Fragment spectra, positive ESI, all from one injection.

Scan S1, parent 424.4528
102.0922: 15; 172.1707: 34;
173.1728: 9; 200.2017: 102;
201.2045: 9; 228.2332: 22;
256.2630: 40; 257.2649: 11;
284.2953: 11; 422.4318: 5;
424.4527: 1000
Ion C28H58NO+, likely [M+H]+ of C28H57NO; structure open. RT = 11.4 min.
Peaks: 424.4527: C28H58NO+ (precursor) | 284.2953: C18H38NO+ loss of C10H20 | 256.2630: C16H34NO+ loss of C12H24 | 228.2332: C14H30NO+ loss of C14H28 | 200.2017: C12H26NO+ | 172.1707: C10H22NO+ | 102.0922: C5H12NO+
Structure candidates for C28H57NO [M+H]+, most likely first: 46% N-hexadecyldodecanamide, CCCCCCCCCCCCCCCCNC(=O)CCCCCCCCCCC | 14% N-dodecylhexadecanamide, CCCCCCCCCCCCCCCC(=O)NCCCCCCCCCCCC | 7% N-octadecyldecanamide, CCCCCCCCCCCCCCCCCCNC(=O)CCCCCCCCC | 4% N-octylicosanamide, CCCCCCCCCCCCCCCCCCCC(=O)NCCCCCCCC | 3% N-tetradecyltetradecanamide, CCCCCCCCCCCCCCNC(=O)CCCCCCCCCCCCC | 26% none of these

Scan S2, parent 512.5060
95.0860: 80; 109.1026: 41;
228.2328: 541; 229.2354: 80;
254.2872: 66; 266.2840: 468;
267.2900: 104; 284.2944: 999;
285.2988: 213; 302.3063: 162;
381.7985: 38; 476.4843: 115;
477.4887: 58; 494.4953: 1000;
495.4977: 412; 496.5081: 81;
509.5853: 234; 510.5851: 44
[M+H]+ of C32H65NO3. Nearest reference: Cer 32:0;O2; the fit is partial. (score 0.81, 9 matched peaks). RT = 11.0 min.
Peaks: 494.4953: C32H64NO2+ loss of H2O | 476.4843: C32H62NO+ loss of 2 H2O | 302.3063: C18H40NO2+ | 284.2944: C18H38NO+ | 266.2840: C18H36N+ | 228.2328: C14H30NO+ | 95.0860: C7H11+

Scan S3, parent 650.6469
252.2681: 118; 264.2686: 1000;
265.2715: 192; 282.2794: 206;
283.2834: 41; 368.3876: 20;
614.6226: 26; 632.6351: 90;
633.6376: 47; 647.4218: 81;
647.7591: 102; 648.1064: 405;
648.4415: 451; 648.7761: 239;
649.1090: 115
Level 3: Cer 18:1;O2/24:0 | C42H83NO3 | [M+H]+. Double-bond positions are not determined. RT = 11.5 min.
Peaks: 632.6351: C42H82NO2+ loss of H2O | 282.2794: C18H36NO+ | 264.2686: C18H34N+ | 252.2681: C17H34N+

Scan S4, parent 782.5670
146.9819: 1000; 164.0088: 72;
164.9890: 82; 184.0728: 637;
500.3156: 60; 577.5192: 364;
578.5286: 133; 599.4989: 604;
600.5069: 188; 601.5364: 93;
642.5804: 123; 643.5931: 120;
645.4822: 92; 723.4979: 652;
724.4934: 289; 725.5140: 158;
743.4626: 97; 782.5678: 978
Lipid PC 34:1 (C42H82NO8P, [M+Na]+); chains and positions are not fixed. RT = 13.0 min.
Peaks: 782.5678: C42H82NNaO8P+ (precursor) | 723.4979: C39H73NaO8P+ loss of C3H9N | 642.5804: C40H77NNaO3+ loss of C2H5O5P | 600.5069: C33H72NNaO4P+ loss of C9H10O4 | 599.4989: C37H68NaO4+ loss of C5H14NO4P | 500.3156: C26H47NO6P+ | 164.0088: C2H8NNaO4P+ | 146.9819: C2H5NaO4P+

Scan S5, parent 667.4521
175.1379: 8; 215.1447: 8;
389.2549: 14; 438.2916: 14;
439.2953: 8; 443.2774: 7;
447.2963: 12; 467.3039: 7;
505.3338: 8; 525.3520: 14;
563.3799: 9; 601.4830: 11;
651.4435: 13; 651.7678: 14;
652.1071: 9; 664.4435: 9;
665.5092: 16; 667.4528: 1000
Not annotated. RT = 11.7 min

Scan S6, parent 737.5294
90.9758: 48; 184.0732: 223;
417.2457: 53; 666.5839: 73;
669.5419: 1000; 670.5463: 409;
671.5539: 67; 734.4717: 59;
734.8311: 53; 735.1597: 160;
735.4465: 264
Unassigned. RT = 12.8 min

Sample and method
Source given for the study: food metagenome
Mass spectrometer: maXis
This injection: material: xs trout 15; method: dilution 5x
Study: GFOP - subsets - Qemistree
Keywords: food, global foodomics
Repository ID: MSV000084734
